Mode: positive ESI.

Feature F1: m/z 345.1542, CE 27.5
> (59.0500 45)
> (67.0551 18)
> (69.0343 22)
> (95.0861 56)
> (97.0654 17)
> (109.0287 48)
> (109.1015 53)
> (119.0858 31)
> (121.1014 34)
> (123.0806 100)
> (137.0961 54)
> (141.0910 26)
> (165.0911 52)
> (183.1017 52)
The ion is C16H25O8+. Estimated probability 0.99.
Peak assignments: 59.0500 = C3H7O+ | 67.0551 = C5H7+ | 69.0343 = C4H5O+ | 95.0861 = C7H11+ | 97.0654 = C6H9O+ | 109.0287 = C6H5O2+ | 109.1015 = C8H13+ | 119.0858 = C9H11+ | 121.1014 = C9H13+ | 123.0806 = C8H11O+ | 137.0961 = C9H13O+ | 141.0910 = C8H13O2+ | 165.0911 = C10H13O2+ (C6H12O6 lost) | 183.1017 = C10H15O3+ (C6H10O5 lost)

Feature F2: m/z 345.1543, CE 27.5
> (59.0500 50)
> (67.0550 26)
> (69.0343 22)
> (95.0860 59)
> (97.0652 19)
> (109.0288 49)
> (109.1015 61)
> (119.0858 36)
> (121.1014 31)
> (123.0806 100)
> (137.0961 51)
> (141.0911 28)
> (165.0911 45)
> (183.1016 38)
The ion is C16H25O8+. Estimated probability 0.99.
Peak assignments: 59.0500 = C3H7O+ | 67.0550 = C5H7+ | 69.0343 = C4H5O+ | 95.0860 = C7H11+ | 97.0652 = C6H9O+ | 109.0288 = C6H5O2+ | 109.1015 = C8H13+ | 119.0858 = C9H11+ | 121.1014 = C9H13+ | 123.0806 = C8H11O+ | 137.0961 = C9H13O+ | 141.0911 = C8H13O2+ | 165.0911 = C10H13O2+ (C6H12O6 lost) | 183.1016 = C10H15O3+ (C6H10O5 lost)

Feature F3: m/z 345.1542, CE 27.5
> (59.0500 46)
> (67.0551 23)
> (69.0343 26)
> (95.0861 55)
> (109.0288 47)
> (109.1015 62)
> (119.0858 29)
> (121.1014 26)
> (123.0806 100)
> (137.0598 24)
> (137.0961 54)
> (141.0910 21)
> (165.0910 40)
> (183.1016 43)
The ion is C16H25O8+. Estimated probability 0.99.
Peak assignments: 59.0500 = C3H7O+ | 67.0551 = C5H7+ | 69.0343 = C4H5O+ | 95.0861 = C7H11+ | 109.0288 = C6H5O2+ | 109.1015 = C8H13+ | 119.0858 = C9H11+ | 121.1014 = C9H13+ | 123.0806 = C8H11O+ | 137.0598 = C8H9O2+ | 137.0961 = C9H13O+ | 141.0910 = C8H13O2+ | 165.0910 = C10H13O2+ (C6H12O6 lost) | 183.1016 = C10H15O3+ (C6H10O5 lost)

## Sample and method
Species named by the depositors: Carya illinoinensis
MS platform: Q Exactive
Study: Reference metabolome of Carya illinoinensis, several tissues, redundant spectra removed
